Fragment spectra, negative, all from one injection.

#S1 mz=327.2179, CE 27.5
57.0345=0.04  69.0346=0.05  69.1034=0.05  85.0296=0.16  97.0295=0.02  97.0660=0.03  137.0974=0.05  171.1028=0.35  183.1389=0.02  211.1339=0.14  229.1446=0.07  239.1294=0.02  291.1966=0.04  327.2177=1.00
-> C18H32O5, [M-H]-: FA 18:2;O3 or an isomer (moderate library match). (fatty acid).

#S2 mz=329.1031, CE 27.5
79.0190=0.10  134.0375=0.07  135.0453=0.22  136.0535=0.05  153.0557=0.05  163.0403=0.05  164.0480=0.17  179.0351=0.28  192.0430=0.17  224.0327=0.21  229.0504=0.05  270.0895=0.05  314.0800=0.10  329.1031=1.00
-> Main product ions: 179.0351 C9H7O4-, 135.0453 C8H7O2-. The ion is C18H17O6-.

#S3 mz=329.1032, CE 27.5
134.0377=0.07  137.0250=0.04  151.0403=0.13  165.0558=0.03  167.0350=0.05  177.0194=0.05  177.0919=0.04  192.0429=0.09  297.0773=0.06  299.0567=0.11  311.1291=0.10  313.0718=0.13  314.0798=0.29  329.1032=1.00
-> The ion is C18H17O6-.

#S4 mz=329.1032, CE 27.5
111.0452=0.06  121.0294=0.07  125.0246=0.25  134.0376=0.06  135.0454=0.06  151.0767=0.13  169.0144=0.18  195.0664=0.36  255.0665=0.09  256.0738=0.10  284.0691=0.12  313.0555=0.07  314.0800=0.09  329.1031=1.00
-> The ion is C18H17O6-.

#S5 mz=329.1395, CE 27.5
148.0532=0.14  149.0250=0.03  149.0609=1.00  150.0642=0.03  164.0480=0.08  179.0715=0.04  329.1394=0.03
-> The ion is C19H21O5-.

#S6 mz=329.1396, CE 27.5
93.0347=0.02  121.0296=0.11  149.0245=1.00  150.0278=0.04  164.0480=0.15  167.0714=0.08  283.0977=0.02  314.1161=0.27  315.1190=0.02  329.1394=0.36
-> Fragment formulas: 149.0245 C8H5O3-, 121.0296 C7H5O2-. The ion is C19H21O5-.

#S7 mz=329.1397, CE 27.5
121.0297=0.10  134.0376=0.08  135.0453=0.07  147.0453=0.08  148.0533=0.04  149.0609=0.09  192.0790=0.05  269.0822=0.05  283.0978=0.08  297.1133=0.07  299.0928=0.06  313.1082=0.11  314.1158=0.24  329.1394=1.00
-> Assigned ions: 313.1082 C18H17O5-, 297.1133 C18H17O4-, 283.0978 C17H15O4-, 149.0609 C9H9O2-, 147.0453 C9H7O2-, 121.0297 C7H5O2-. The ion is C19H21O5-.

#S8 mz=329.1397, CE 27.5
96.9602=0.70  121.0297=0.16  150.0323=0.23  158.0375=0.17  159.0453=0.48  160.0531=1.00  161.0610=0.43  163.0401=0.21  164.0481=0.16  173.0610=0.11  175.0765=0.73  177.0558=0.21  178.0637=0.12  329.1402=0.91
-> The ion is C19H21O5-.

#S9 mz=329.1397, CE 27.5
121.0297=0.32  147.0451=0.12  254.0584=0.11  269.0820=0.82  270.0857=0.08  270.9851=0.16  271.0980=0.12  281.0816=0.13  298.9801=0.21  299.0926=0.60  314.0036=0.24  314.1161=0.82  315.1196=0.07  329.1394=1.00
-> Assigned ions: 299.0926 C17H15O5-, 281.0816 C17H13O4-, 269.0820 C16H13O4-, 121.0297 C7H5O2-. The ion is C19H21O5-.

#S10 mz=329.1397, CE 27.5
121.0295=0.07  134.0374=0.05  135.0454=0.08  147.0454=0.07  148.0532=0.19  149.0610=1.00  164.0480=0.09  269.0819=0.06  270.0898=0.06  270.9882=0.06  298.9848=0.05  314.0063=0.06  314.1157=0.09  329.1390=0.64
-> Fragments: 149.0610 C9H9O2-, 135.0454 C8H7O2-. The ion is C19H21O5-.

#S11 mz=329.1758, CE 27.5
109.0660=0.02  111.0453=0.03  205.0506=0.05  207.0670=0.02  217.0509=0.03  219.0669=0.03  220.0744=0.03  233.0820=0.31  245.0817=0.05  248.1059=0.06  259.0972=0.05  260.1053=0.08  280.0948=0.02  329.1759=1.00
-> Ion C20H25O4-, likely [M-H]- of C20H26O4; structure open.
Ranked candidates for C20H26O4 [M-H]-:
- CC(C)C(=O)c1c(O)cc2c3c1OC(C)(C)C1CCC(C)(CC31)O2: 42%
- CC(C)=CCC1C(=O)C(C(=O)C(C)C)=C(O)C2=C1OC(C)(C)C=C2: 14%
- Empetrifranzinan B, CC(C)C(=O)c1c(O)cc2c3c1OC1(C)CCC(C3C1)C(C)(C)O2: 9%
- Empetrikarinen A, CC(C)=CCCC1(C)C=Cc2c(O)cc(O)c(C(=O)C(C)C)c2O1: 5%
- not listed: 30%

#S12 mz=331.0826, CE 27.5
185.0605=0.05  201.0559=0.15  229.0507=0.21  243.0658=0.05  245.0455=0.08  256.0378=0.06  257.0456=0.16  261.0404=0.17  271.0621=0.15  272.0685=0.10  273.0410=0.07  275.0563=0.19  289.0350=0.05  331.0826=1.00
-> The ion is C17H15O7-.

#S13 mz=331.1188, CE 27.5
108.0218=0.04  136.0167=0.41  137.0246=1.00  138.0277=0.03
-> The ion is C18H19O6-.

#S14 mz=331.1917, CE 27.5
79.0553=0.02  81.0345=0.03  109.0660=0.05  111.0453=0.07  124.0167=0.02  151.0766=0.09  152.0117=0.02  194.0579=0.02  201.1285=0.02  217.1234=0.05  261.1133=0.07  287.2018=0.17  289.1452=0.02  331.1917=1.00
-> Assigned ions: 287.2018 C19H27O2-, 151.0766 C9H11O2-. Ion C20H27O4-, likely [M-H]- of C20H28O4; structure open.

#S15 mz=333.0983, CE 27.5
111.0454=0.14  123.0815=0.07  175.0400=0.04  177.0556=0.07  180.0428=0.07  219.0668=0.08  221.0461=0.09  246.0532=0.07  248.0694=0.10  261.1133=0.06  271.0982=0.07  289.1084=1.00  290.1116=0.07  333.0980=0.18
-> Main product ions: 289.1084 C16H17O5-, 111.0454 C6H7O2-. The ion is C17H17O7-.

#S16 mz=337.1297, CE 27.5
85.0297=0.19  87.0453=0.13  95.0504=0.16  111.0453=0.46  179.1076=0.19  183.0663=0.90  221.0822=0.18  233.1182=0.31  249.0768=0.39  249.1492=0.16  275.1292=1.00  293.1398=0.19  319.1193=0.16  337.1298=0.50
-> Fragments: 293.1398 C16H21O5-, 275.1292 C16H19O4-, 249.0768 C13H13O5-, 233.1182 C14H17O3-, 183.0663 C9H11O4-, 111.0453 C6H7O2-. The ion is C17H21O7-.

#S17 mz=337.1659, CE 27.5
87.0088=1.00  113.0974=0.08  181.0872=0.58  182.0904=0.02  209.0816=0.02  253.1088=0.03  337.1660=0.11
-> Ion C18H25O6-, likely [M-H]- of C18H26O6; structure open.

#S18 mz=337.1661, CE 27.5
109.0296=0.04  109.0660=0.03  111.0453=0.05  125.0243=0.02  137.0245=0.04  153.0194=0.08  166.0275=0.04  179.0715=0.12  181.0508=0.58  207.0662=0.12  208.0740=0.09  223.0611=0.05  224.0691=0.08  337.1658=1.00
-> Fragments: 207.0662 C11H11O4-, 181.0508 C9H9O4-. Ion formula probably C18H25O6-.

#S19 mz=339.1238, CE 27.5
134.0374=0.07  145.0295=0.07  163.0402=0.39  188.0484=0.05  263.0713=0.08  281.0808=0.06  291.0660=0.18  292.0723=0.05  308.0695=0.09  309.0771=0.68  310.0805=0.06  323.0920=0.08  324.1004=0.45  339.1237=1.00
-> Ion C20H19O5-, likely [M-H]- of C20H20O5; structure open.

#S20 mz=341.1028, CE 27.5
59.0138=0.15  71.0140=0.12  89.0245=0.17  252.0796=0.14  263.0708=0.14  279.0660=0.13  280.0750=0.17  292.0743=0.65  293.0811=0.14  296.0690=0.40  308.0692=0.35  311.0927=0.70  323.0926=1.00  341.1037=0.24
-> The ion is C19H17O6-.

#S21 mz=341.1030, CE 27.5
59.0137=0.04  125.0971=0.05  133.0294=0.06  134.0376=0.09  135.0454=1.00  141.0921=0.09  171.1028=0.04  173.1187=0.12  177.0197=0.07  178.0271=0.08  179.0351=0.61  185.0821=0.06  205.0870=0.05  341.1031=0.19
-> The ion is C19H17O6-.

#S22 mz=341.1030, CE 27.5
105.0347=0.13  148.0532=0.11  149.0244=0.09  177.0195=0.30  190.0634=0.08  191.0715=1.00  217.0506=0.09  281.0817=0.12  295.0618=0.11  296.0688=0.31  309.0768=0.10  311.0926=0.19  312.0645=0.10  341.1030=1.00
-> Assigned ions: 311.0926 C18H15O5-, 295.0618 C17H11O5-, 281.0817 C17H13O4-, 191.0715 C11H11O3-, 177.0195 C9H5O4-, 105.0347 C7H5O-. The ion is C19H17O6-.

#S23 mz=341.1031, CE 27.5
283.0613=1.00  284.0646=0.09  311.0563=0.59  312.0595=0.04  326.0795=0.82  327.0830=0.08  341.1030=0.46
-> Fragment formulas: 311.0563 C17H11O6-, 283.0613 C16H11O5-. The ion is C19H17O6-.

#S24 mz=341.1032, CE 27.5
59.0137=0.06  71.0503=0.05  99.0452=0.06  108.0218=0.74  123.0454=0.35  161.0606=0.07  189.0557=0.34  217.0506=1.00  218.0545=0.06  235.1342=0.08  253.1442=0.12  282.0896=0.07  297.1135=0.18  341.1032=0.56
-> Fragments: 217.0506 C12H9O4-, 189.0557 C11H9O3-, 123.0454 C7H7O2-. The ion is C19H17O6-.

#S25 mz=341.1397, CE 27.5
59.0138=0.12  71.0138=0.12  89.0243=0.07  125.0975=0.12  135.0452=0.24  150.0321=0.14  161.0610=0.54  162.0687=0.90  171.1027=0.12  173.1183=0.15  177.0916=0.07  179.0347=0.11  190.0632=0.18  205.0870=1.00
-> The ion is C20H21O5-.

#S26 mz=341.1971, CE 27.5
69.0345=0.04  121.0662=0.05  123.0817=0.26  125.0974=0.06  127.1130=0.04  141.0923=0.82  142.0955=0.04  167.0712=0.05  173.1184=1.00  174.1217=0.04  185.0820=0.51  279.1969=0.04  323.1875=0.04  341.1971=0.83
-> Ion C18H29O6-, likely [M-H]- of C18H30O6; structure open.

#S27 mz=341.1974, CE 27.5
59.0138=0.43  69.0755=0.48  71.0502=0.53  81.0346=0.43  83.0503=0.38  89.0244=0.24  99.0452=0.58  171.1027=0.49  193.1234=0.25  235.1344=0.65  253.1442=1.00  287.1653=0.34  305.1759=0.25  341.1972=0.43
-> Ion C18H29O6-, likely [M-H]- of C18H30O6; structure open.

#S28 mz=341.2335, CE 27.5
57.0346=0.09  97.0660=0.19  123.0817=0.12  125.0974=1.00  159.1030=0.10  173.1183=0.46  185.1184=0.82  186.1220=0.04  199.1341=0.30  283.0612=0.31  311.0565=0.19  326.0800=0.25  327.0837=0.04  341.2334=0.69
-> Fragments: 199.1341 C11H19O3-, 185.1184 C10H17O3-, 173.1183 C9H17O3-, 125.0974 C8H13O-, 123.0817 C8H11O-, 97.0660 C6H9O-. The ion is C19H33O5-.

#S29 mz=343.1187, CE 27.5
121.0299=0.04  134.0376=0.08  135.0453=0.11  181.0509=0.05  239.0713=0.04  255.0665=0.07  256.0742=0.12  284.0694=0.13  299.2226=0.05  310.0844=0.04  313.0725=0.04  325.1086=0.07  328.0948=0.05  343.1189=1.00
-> The ion is C19H19O6-.

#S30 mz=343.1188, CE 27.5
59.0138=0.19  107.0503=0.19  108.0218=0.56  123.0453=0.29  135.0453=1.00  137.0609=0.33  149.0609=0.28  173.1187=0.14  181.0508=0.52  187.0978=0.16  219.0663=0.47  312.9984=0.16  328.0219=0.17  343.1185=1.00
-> The ion is C19H19O6-.

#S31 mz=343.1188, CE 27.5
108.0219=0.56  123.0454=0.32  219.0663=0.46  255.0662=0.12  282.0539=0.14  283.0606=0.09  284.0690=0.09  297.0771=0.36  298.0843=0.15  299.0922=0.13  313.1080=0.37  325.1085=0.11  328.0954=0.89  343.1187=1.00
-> The ion is C19H19O6-.

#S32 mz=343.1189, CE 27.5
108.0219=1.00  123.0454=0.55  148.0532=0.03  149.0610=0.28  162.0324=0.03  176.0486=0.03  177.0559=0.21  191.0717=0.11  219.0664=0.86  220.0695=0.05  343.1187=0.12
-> The ion is C19H19O6-.

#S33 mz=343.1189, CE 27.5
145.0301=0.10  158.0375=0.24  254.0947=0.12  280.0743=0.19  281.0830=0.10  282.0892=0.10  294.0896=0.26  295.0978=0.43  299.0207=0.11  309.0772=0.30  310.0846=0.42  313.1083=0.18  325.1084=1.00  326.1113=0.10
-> The ion is C19H19O6-.

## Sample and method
Source given for the study: Callistemon rigidus
Instrument: Q Exactive
Study: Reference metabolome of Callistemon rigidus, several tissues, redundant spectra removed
